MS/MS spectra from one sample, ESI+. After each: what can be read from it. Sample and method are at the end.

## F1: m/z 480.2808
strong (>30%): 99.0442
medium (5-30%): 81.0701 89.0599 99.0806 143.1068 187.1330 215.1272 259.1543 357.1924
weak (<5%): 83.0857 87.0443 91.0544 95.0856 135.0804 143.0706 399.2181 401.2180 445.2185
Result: C22H42NO10+; most likely C22H38O10 as [M+NH4]+. No structure assigned. It comes off at 8.2 min.
Peak formulas, by exact mass: 81.0701 C6H9+ | 89.0599 C4H9O2+ | 99.0442 C5H7O2+ | 99.0806 C6H11O+ | 143.1068 C8H15O2+ | 187.1330 C10H19O3+ | 215.1272 C11H19O4+ | 259.1543 C13H23O5+

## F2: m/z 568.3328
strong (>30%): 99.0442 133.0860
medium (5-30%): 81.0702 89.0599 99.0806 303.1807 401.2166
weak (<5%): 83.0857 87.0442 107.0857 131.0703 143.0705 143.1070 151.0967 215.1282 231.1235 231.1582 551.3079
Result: C26H50NO12+; most likely C26H46O12 as [M+NH4]+. No structure assigned. It comes off at 8.2 min.
Peak formulas, by exact mass: 81.0702 C6H9+ | 89.0599 C4H9O2+ | 99.0442 C5H7O2+ | 99.0806 C6H11O+ | 133.0860 C6H13O3+ | 143.0705 C7H11O3+ | 303.1807 C15H27O6+

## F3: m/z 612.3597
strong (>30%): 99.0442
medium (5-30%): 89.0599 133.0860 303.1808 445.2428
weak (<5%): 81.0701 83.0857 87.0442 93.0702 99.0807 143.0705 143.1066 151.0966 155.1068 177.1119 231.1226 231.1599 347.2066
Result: C28H54NO13+; most likely C28H50O13 as [M+NH4]+. No structure assigned. It comes off at 8.3 min.
Peak formulas, by exact mass: 81.0701 C6H9+ | 87.0442 C4H7O2+ | 89.0599 C4H9O2+ | 99.0442 C5H7O2+ | 99.0807 C6H11O+ | 133.0860 C6H13O3+ | 303.1808 C15H27O6+

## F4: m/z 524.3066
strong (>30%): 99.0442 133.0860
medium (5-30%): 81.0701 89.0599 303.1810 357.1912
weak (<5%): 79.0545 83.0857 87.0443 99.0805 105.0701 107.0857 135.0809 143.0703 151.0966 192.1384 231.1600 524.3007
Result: C24H46NO11+; most likely C24H42O11 as [M+NH4]+. No structure assigned. It comes off at 8.3 min.
Peak formulas, by exact mass: 81.0701 C6H9+ | 89.0599 C4H9O2+ | 99.0442 C5H7O2+ | 99.0805 C6H11O+ | 133.0860 C6H13O3+ | 303.1810 C15H27O6+

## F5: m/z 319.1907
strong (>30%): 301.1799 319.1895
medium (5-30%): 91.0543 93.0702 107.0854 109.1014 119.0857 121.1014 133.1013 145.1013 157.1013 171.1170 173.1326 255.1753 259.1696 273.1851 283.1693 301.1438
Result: The ion is C19H27O4+. It comes off at 8.3 min.
Peak formulas, by exact mass: 91.0543 C7H7+ | 93.0702 C7H9+ | 107.0854 C8H11+ | 109.1014 C8H13+ | 119.0857 C9H11+ | 121.1014 C9H13+ loss of C10H14O4 | 133.1013 C10H13+ loss of C9H14O4 | 145.1013 C11H13+ loss of C8H14O4 | 157.1013 C12H13+ loss of C7H14O4 | 171.1170 C13H15+ loss of C6H12O4 | 173.1326 C13H17+ loss of C6H10O4 | 255.1753 C18H23O+ loss of CH2O2 + H2O | 259.1696 C17H23O2+ loss of C2H4O2 | 273.1851 C18H25O2+ loss of CH2O2 | 283.1693 C19H23O2+ loss of 2 H2O | 301.1799 C19H25O3+ loss of H2O | 319.1895 C19H27O4+ (precursor)

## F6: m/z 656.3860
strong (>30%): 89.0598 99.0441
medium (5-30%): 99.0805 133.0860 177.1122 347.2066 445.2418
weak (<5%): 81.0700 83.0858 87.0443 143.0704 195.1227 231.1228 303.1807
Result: C30H58NO14+; most likely C30H54O14 as [M+NH4]+. No structure assigned. Likely class: Carboxylic acids and derivatives. It comes off at 8.3 min.
Peak formulas, by exact mass: 81.0700 C6H9+ | 87.0443 C4H7O2+ | 89.0598 C4H9O2+ | 99.0441 C5H7O2+ | 99.0805 C6H11O+ | 133.0860 C6H13O3+ | 177.1122 C8H17O4+ | 347.2066 C17H31O7+

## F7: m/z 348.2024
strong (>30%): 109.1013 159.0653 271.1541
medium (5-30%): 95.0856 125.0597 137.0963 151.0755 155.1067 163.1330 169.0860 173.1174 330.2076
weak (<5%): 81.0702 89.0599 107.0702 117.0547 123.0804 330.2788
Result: C16H30NO7+; most likely C16H26O7 as [M+NH4]+. No structure assigned. Likely class: Glycerolipids. It comes off at 8.4 min.
Peak formulas, by exact mass: 95.0856 C7H11+ | 109.1013 C8H13+ | 125.0597 C7H9O2+ | 137.0963 C9H13O+ | 151.0755 C9H11O2+ loss of C7H19NO5 | 155.1067 C9H15O2+ loss of C7H15NO5 | 159.0653 C7H11O4+ loss of C9H19NO3 | 163.1330 C8H19O3+ loss of C8H11NO4 | 169.0860 C9H13O3+ loss of C7H17NO4 | 173.1174 C9H17O3+ loss of C7H13NO4 | 271.1541 C14H23O5+ loss of C2H7NO2

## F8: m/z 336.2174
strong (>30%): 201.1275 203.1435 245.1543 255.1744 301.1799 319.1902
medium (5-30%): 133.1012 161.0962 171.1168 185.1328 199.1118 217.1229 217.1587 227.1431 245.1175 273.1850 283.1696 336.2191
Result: C19H30NO4+; most likely C19H26O4 as [M+NH4]+. No structure assigned. It comes off at 8.4 min.
Peak formulas, by exact mass: 133.1012 C10H13+ | 161.0962 C11H13O+ loss of C8H17NO3 | 171.1168 C13H15+ loss of C6H15NO4 | 185.1328 C14H17+ loss of C5H13NO4 | 201.1275 C14H17O+ loss of C5H13NO3 | 203.1435 C14H19O+ loss of C5H11NO3 | 217.1229 C14H17O2+ loss of C5H13NO2 | 217.1587 C15H21O+ loss of C4H9NO3 | 227.1431 C16H19O+ loss of C3H11NO3 | 245.1543 C16H21O2+ loss of C3H9NO2 | 255.1744 C18H23O+ loss of CH7NO3 | 273.1850 C18H25O2+ loss of CH5NO2 | 283.1696 C19H23O2+ loss of 2 H2O + NH3 | 301.1799 C19H25O3+ loss of H2O + NH3 | 319.1902 C19H27O4+ loss of NH3 | 336.2191 C19H30NO4+ (precursor)

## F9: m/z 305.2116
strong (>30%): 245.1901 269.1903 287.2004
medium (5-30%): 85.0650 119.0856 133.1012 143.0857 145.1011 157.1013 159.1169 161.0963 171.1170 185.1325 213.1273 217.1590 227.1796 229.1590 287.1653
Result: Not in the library, but it fragments like parthenolide (C=C1C(=O)OC2C1CCC(C)=CCCC1(C)OC21) offset by +56.0626 = +C4H8. Ion C19H29O3+, neutral C19H28O3. The link is tentative. It comes off at 8.4 min.
Peak formulas, by exact mass: 119.0856 C9H11+ loss of C10H18O3 | 133.1012 C10H13+ loss of C9H16O3 | 143.0857 C11H11+ loss of C8H18O3 | 145.1011 C11H13+ loss of C8H16O3 | 157.1013 C12H13+ loss of C7H16O3 | 159.1169 C12H15+ loss of C7H14O3 | 161.0963 C11H13O+ loss of C8H16O2 | 171.1170 C13H15+ loss of C6H14O3 | 185.1325 C14H17+ loss of C5H12O3 | 217.1590 C15H21O+ loss of C4H8O2 | 227.1796 C17H23+ loss of C2H6O3 | 229.1590 C16H21O+ loss of C3H8O2 | 245.1901 C17H25O+ loss of C2H4O2 | 269.1903 C19H25O+ loss of 2 H2O | 287.2004 C19H27O2+ loss of H2O

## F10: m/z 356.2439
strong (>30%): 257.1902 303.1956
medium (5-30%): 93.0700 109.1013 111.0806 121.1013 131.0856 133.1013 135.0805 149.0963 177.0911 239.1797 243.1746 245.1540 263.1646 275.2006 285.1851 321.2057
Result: C19H34NO5+; most likely C19H30O5 as [M+NH4]+. No structure assigned. It comes off at 8.4 min.
Peak formulas, by exact mass: 93.0700 C7H9+ | 109.1013 C8H13+ | 111.0806 C7H11O+ | 121.1013 C9H13+ | 131.0856 C10H11+ | 133.1013 C10H13+ | 135.0805 C9H11O+ | 149.0963 C10H13O+ | 177.0911 C11H13O2+ loss of C8H21NO3 | 239.1797 C18H23+ loss of CH11NO5 | 243.1746 C17H23O+ loss of C2H11NO4 | 245.1540 C16H21O2+ loss of C3H13NO3 | 257.1902 C18H25O+ loss of CH9NO4 | 263.1646 C16H23O3+ loss of C3H11NO2 | 275.2006 C18H27O2+ loss of CH7NO3 | 285.1851 C19H25O2+ loss of H9NO3 | 303.1956 C19H27O3+ loss of 2 H2O + NH3 | 321.2057 C19H29O4+ loss of H2O + NH3

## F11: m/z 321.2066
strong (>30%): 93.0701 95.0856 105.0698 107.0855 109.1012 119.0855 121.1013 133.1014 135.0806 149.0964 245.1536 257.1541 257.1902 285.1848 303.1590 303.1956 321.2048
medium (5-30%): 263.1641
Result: The ion is C19H29O4+. May be an in-source fragment of F10. It comes off at 8.4 min.
Peak formulas, by exact mass: 93.0701 C7H9+ | 95.0856 C7H11+ | 105.0698 C8H9+ | 107.0855 C8H11+ | 109.1012 C8H13+ | 119.0855 C9H11+ | 121.1013 C9H13+ | 133.1014 C10H13+ loss of C9H16O4 | 135.0806 C9H11O+ loss of C10H18O3 | 149.0964 C10H13O+ loss of C9H16O3 | 245.1536 C16H21O2+ loss of C3H8O2 | 257.1541 C17H21O2+ loss of C2H8O2 | 257.1902 C18H25O+ loss of CH2O2 + H2O | 263.1641 C16H23O3+ loss of C3H6O | 285.1848 C19H25O2+ loss of 2 H2O | 303.1956 C19H27O3+ loss of H2O | 321.2048 C19H29O4+ (precursor)

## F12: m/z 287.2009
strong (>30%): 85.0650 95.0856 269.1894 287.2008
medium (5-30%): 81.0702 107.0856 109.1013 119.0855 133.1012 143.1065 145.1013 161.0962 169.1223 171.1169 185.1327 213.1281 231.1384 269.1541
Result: The ion is C19H27O2+. May be an in-source fragment of F9. It comes off at 8.4 min.
Peak formulas, by exact mass: 81.0702 C6H9+ | 85.0650 C5H9O+ | 95.0856 C7H11+ loss of C12H16O2 | 107.0856 C8H11+ loss of C11H16O2 | 109.1013 C8H13+ loss of C11H14O2 | 119.0855 C9H11+ loss of C10H16O2 | 133.1012 C10H13+ loss of C9H14O2 | 143.1065 C8H15O2+ loss of C11H12 | 145.1013 C11H13+ loss of C8H14O2 | 161.0962 C11H13O+ loss of C8H14O | 169.1223 C10H17O2+ loss of C9H10 | 171.1169 C13H15+ loss of C6H12O2 | 185.1327 C14H17+ loss of C5H10O2 | 213.1281 C15H17O+ loss of C4H10O | 231.1384 C15H19O2+ loss of C4H8 | 269.1894 C19H25O+ loss of H2O | 287.2008 C19H27O2+ (precursor)

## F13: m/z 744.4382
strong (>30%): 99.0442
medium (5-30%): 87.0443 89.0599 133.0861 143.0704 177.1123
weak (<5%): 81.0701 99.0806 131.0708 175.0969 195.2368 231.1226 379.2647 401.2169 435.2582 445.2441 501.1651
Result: C34H66NO16+; most likely C34H62O16 as [M+NH4]+. No structure assigned. It comes off at 8.4 min.
Peak formulas, by exact mass: 87.0443 C4H7O2+ | 89.0599 C4H9O2+ | 99.0442 C5H7O2+ | 133.0861 C6H13O3+ | 143.0704 C7H11O3+ | 177.1123 C8H17O4+ | 401.2169 C20H33O8+

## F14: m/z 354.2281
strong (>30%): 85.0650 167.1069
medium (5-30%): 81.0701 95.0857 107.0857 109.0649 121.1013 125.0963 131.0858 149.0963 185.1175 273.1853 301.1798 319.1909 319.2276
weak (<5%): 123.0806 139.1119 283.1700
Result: C19H32NO5+; most likely C19H28O5 as [M+NH4]+. No structure assigned. It comes off at 8.5 min.
Chance of each structure for C19H28O5 [M+NH4]+: 6% COC(=O)CC1CCC2(CC1)OOC1(O2)C2CC3CC(C2)CC1C3 | 5% O=C(O)CCC1CCC2(CC1)OOC1(O2)C2CC3CC(C2)CC1C3 | 4% O=C(O)CC1CCC2(CC1)COC1(OO2)C2CC3CC(C2)CC1C3 | 85% something else
Peak formulas, by exact mass: 81.0701 C6H9+ | 85.0650 C5H9O+ | 95.0857 C7H11+ | 107.0857 C8H11+ | 109.0649 C7H9O+ | 121.1013 C9H13+ | 123.0806 C8H11O+ | 125.0963 C8H13O+ | 131.0858 C10H11+ | 139.1119 C9H15O+ | 149.0963 C10H13O+ | 167.1069 C10H15O2+ loss of C9H17NO3 | 185.1175 C10H17O3+ loss of C9H15NO2 | 273.1853 C18H25O2+ loss of CH7NO3 | 283.1700 C19H23O2+ loss of H9NO3 | 301.1798 C19H25O3+ loss of 2 H2O + NH3 | 319.1909 C19H27O4+ loss of H2O + NH3

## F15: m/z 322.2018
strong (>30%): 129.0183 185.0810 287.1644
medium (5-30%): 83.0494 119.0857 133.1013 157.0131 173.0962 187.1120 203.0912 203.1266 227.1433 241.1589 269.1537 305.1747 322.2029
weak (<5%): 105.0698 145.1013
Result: C18H28NO4+; most likely C18H24O4 as [M+NH4]+. No structure assigned. It comes off at 8.5 min.
Peak formulas, by exact mass: 83.0494 C5H7O+ | 105.0698 C8H9+ | 119.0857 C9H11+ | 129.0183 C5H5O4+ loss of C13H23N | 133.1013 C10H13+ loss of C8H15NO4 | 145.1013 C11H13+ loss of C7H15NO4 | 173.0962 C12H13O+ loss of C6H15NO3 | 185.0810 C9H13O4+ loss of C9H15N | 187.1120 C13H15O+ loss of C5H13NO3 | 227.1433 C16H19O+ loss of C2H9NO3 | 241.1589 C17H21O+ loss of CH7NO3 | 269.1537 C18H21O2+ loss of 2 H2O + NH3 | 287.1644 C18H23O3+ loss of H2O + NH3 | 305.1747 C18H25O4+ loss of NH3 | 322.2029 C18H28NO4+ (precursor)

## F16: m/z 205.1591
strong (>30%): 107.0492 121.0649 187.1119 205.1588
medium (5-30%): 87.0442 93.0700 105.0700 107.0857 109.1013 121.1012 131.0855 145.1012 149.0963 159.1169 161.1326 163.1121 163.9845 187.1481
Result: The ion is C14H21O+. It comes off at 8.6 min.
Peak formulas, by exact mass: 93.0700 C7H9+ loss of C7H12O | 105.0700 C8H9+ loss of C6H12O | 107.0492 C7H7O+ loss of C7H14 | 107.0857 C8H11+ loss of C6H10O | 109.1013 C8H13+ loss of C6H8O | 121.0649 C8H9O+ loss of C6H12 | 121.1012 C9H13+ loss of C5H8O | 131.0855 C10H11+ loss of C4H10O | 145.1012 C11H13+ loss of C3H8O | 149.0963 C10H13O+ loss of C4H8 | 159.1169 C12H15+ loss of C2H6O | 161.1326 C12H17+ loss of C2H4O | 163.1121 C11H15O+ loss of C3H6 | 187.1481 C14H19+ loss of H2O | 205.1588 C14H21O+ (precursor)

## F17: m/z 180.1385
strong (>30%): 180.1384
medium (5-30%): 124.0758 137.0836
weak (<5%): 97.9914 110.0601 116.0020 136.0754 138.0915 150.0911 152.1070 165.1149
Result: The ion is C11H18NO+. It comes off at 8.7 min.
Peak formulas, by exact mass: 110.0601 C6H8NO+ loss of C5H10 | 124.0758 C7H10NO+ loss of C4H8 | 136.0754 C8H10NO+ loss of C3H8 | 137.0836 C8H11NO+• | 138.0915 C8H12NO+ loss of C3H6 | 150.0911 C9H12NO+ loss of C2H6 | 152.1070 C9H14NO+ loss of C2H4 | 165.1149 C10H15NO+• | 180.1384 C11H18NO+ (precursor)

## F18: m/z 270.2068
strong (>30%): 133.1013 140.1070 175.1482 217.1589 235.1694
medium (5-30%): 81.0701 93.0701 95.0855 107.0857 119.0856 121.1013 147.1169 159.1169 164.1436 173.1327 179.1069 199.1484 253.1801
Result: The ion is C15H28NO3+. It comes off at 8.7 min.
Peak formulas, by exact mass: 81.0701 C6H9+ loss of C9H19NO3 | 93.0701 C7H9+ loss of C8H19NO3 | 95.0855 C7H11+ loss of C8H17NO3 | 107.0857 C8H11+ loss of C7H17NO3 | 119.0856 C9H11+ loss of C6H17NO3 | 121.1013 C9H13+ loss of C6H15NO3 | 133.1013 C10H13+ loss of C5H15NO3 | 147.1169 C11H15+ loss of C4H13NO3 | 159.1169 C12H15+ loss of C3H13NO3 | 164.1436 C11H18N+ loss of C4H10O3 | 173.1327 C13H17+ loss of C2H11NO3 | 175.1482 C13H19+ loss of C2H9NO3 | 199.1484 C15H19+ loss of H9NO3 | 217.1589 C15H21O+ loss of 2 H2O + NH3 | 235.1694 C15H23O2+ loss of H2O + NH3 | 253.1801 C15H25O3+ loss of NH3

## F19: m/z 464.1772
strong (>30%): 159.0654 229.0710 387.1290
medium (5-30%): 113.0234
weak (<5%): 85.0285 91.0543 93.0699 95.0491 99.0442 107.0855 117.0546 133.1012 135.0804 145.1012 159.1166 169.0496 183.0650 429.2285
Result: C19H30NO12+; most likely C19H26O12 as [M+NH4]+. No structure assigned. It comes off at 8.7 min.
Peak formulas, by exact mass: 85.0285 C4H5O2+ | 113.0234 C5H5O3+ | 117.0546 C5H9O3+ | 159.0654 C7H11O4+ | 229.0710 C10H13O6+ | 387.1290 C17H23O10+ loss of C2H7NO2

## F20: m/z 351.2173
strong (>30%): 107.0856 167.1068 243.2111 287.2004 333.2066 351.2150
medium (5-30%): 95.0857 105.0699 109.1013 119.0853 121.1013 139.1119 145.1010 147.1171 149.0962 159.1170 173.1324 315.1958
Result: The ion is C20H31O5+. It comes off at 8.8 min.
Peak formulas, by exact mass: 95.0857 C7H11+ | 105.0699 C8H9+ | 107.0856 C8H11+ | 109.1013 C8H13+ | 119.0853 C9H11+ | 121.1013 C9H13+ | 139.1119 C9H15O+ | 145.1010 C11H13+ | 147.1171 C11H15+ | 149.0962 C10H13O+ | 159.1170 C12H15+ loss of C8H16O5 | 167.1068 C10H15O2+ loss of C10H16O3 | 173.1324 C13H17+ loss of C7H14O5 | 243.2111 C18H27+ loss of C2H4O5 | 287.2004 C19H27O2+ loss of CH2O2 + H2O | 315.1958 C20H27O3+ loss of 2 H2O | 333.2066 C20H29O4+ loss of H2O | 351.2150 C20H31O5+ (precursor)

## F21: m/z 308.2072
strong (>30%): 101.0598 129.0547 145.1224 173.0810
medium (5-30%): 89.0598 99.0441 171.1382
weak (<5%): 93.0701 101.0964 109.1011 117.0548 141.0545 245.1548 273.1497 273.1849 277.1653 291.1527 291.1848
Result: C14H30NO6+; most likely C14H26O6 as [M+NH4]+. No structure assigned. It comes off at 8.8 min.
Chance of each structure for C14H26O6 [M+NH4]+: 14% CCCCOCCOCCOC(=O)CCCC(=O)OC (in silico) | 5% 6-[2-(2-butoxyethoxy)ethoxy]-6-oxohexanoic acid, CCCCOCCOCCOC(=O)CCCCC(=O)O | 81% something else
Peak formulas, by exact mass: 89.0598 C4H9O2+ | 99.0441 C5H7O2+ | 101.0598 C5H9O2+ | 129.0547 C6H9O3+ loss of C8H21NO3 | 145.1224 C8H17O2+ loss of C6H13NO4 | 171.1382 C10H19O2+ loss of C4H11NO4

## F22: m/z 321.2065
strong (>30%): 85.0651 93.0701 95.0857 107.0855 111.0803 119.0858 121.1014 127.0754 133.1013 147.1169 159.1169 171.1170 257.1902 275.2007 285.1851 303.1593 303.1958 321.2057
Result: The ion is C19H29O4+. It comes off at 8.9 min.
Peak formulas, by exact mass: 85.0651 C5H9O+ | 93.0701 C7H9+ | 95.0857 C7H11+ | 107.0855 C8H11+ | 111.0803 C7H11O+ | 119.0858 C9H11+ | 121.1014 C9H13+ | 127.0754 C7H11O2+ loss of C12H18O2 | 133.1013 C10H13+ loss of C9H16O4 | 147.1169 C11H15+ loss of C8H14O4 | 159.1169 C12H15+ loss of C7H14O4 | 171.1170 C13H15+ loss of C6H14O4 | 257.1902 C18H25O+ loss of CH2O2 + H2O | 275.2007 C18H27O2+ loss of CH2O2 | 285.1851 C19H25O2+ loss of 2 H2O | 303.1958 C19H27O3+ loss of H2O | 321.2057 C19H29O4+ (precursor)

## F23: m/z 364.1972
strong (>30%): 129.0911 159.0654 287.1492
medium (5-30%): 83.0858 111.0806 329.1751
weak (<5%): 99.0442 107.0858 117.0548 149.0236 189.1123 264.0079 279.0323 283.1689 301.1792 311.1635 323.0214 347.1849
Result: C16H30NO8+; most likely C16H26O8 as [M+NH4]+. No structure assigned. It comes off at 8.9 min.
Peak formulas, by exact mass: 83.0858 C6H11+ | 111.0806 C7H11O+ | 129.0911 C7H13O2+ | 149.0236 C8H5O3+ | 159.0654 C7H11O4+ | 287.1492 C14H23O6+ loss of C2H7NO2

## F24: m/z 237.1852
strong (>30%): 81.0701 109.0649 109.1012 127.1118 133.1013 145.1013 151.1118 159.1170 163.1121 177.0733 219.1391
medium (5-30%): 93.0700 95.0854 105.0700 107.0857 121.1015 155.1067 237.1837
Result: The ion is C15H25O2+. It comes off at 8.9 min.
Peak formulas, by exact mass: 81.0701 C6H9+ loss of C9H16O2 | 93.0700 C7H9+ loss of C8H16O2 | 95.0854 C7H11+ loss of C8H14O2 | 105.0700 C8H9+ loss of C7H16O2 | 107.0857 C8H11+ loss of C7H14O2 | 109.0649 C7H9O+ loss of C8H16O | 109.1012 C8H13+ loss of C7H12O2 | 121.1015 C9H13+ loss of C6H12O2 | 127.1118 C8H15O+ loss of C7H10O | 133.1013 C10H13+ loss of C5H12O2 | 151.1118 C10H15O+ loss of C5H10O | 155.1067 C9H15O2+ loss of C6H10 | 159.1170 C12H15+ loss of C3H10O2 | 163.1121 C11H15O+ loss of C4H10O | 237.1837 C15H25O2+ (precursor)

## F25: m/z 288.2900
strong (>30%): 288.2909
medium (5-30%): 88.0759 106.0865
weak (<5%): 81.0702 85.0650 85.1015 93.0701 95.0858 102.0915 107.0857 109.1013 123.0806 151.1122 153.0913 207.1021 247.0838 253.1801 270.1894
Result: The ion is C17H38NO2+. It comes off at 9.0 min.
Peak formulas, by exact mass: 81.0702 C6H9+ | 85.0650 C5H9O+ | 85.1015 C6H13+ | 93.0701 C7H9+ loss of C10H29NO2 | 95.0858 C7H11+ loss of C10H27NO2 | 107.0857 C8H11+ loss of C9H27NO2 | 109.1013 C8H13+ loss of C9H25NO2 | 288.2909 C17H38NO2+ (precursor)

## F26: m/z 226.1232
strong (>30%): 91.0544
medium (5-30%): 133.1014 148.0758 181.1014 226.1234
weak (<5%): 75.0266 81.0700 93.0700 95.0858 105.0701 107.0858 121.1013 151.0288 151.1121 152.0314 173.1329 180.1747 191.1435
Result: The ion is C15H16NO+. It comes off at 9.1 min.
Peak formulas, by exact mass: 91.0544 C7H7+ loss of C8H9NO | 133.1014 C10H13+ loss of C5H3NO | 148.0758 C9H10NO+ loss of C6H6 | 181.1014 C14H13+ loss of CH3NO | 226.1234 C15H16NO+ (precursor)

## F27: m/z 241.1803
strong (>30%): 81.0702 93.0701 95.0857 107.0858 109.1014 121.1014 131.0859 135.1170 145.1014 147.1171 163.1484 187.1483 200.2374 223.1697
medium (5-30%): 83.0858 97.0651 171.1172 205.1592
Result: C14H25O3+; most likely C14H24O3 as [M+H]+. No structure assigned. It comes off at 9.1 min.
Peak formulas, by exact mass: 81.0702 C6H9+ loss of C8H16O3 | 83.0858 C6H11+ loss of C8H14O3 | 93.0701 C7H9+ loss of C7H16O3 | 95.0857 C7H11+ loss of C7H14O3 | 97.0651 C6H9O+ loss of C8H16O2 | 107.0858 C8H11+ loss of C6H14O3 | 109.1014 C8H13+ loss of C6H12O3 | 121.1014 C9H13+ loss of C5H12O3 | 131.0859 C10H11+ loss of C4H14O3 | 135.1170 C10H15+ loss of C4H10O3 | 145.1014 C11H13+ loss of C3H12O3 | 147.1171 C11H15+ loss of C3H10O3 | 163.1484 C12H19+ loss of C2H6O3 | 171.1172 C13H15+ loss of CH10O3 | 187.1483 C14H19+ loss of 3 H2O | 205.1592 C14H21O+ loss of 2 H2O | 223.1697 C14H23O2+ loss of H2O

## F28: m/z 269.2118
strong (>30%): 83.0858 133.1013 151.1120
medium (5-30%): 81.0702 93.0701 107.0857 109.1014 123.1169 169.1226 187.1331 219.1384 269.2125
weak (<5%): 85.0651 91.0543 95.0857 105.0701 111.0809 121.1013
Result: The ion is C16H29O3+. It comes off at 9.2 min.
Peak formulas, by exact mass: 81.0702 C6H9+ loss of C10H20O3 | 83.0858 C6H11+ loss of C10H18O3 | 91.0543 C7H7+ loss of C9H22O3 | 93.0701 C7H9+ loss of C9H20O3 | 95.0857 C7H11+ loss of C9H18O3 | 105.0701 C8H9+ loss of C8H20O3 | 107.0857 C8H11+ loss of C8H18O3 | 109.1014 C8H13+ loss of C8H16O3 | 121.1013 C9H13+ loss of C7H16O3 | 123.1169 C9H15+ loss of C7H14O3 | 133.1013 C10H13+ loss of C6H16O3 | 151.1120 C10H15O+ loss of C6H14O2 | 169.1226 C10H17O2+ loss of C6H12O | 187.1331 C10H19O3+ loss of C6H10 | 269.2125 C16H29O3+ (precursor)

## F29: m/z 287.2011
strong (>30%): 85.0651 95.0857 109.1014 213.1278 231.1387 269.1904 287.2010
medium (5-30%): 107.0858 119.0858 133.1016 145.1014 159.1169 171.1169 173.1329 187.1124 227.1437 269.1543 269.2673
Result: The ion is C19H27O2+. It comes off at 9.3 min.
Peak formulas, by exact mass: 85.0651 C5H9O+ | 95.0857 C7H11+ loss of C12H16O2 | 107.0858 C8H11+ loss of C11H16O2 | 109.1014 C8H13+ loss of C11H14O2 | 119.0858 C9H11+ loss of C10H16O2 | 133.1016 C10H13+ loss of C9H14O2 | 145.1014 C11H13+ loss of C8H14O2 | 159.1169 C12H15+ loss of C7H12O2 | 171.1169 C13H15+ loss of C6H12O2 | 173.1329 C13H17+ loss of C6H10O2 | 187.1124 C13H15O+ loss of C6H12O | 213.1278 C15H17O+ loss of C4H10O | 227.1437 C16H19O+ loss of C3H8O | 231.1387 C15H19O2+ loss of C4H8 | 269.1904 C19H25O+ loss of H2O | 287.2010 C19H27O2+ (precursor)

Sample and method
Source given for the study: environmental samples
Instrument: Q Exactive
Preparation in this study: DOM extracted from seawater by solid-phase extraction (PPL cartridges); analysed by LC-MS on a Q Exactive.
Method: Q Exactive LC-MS
Setting: coral reef
Extract: solid-phase extraction (PPL)
Material: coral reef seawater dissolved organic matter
Title: DOM - Curacao Coral Reef
Tags: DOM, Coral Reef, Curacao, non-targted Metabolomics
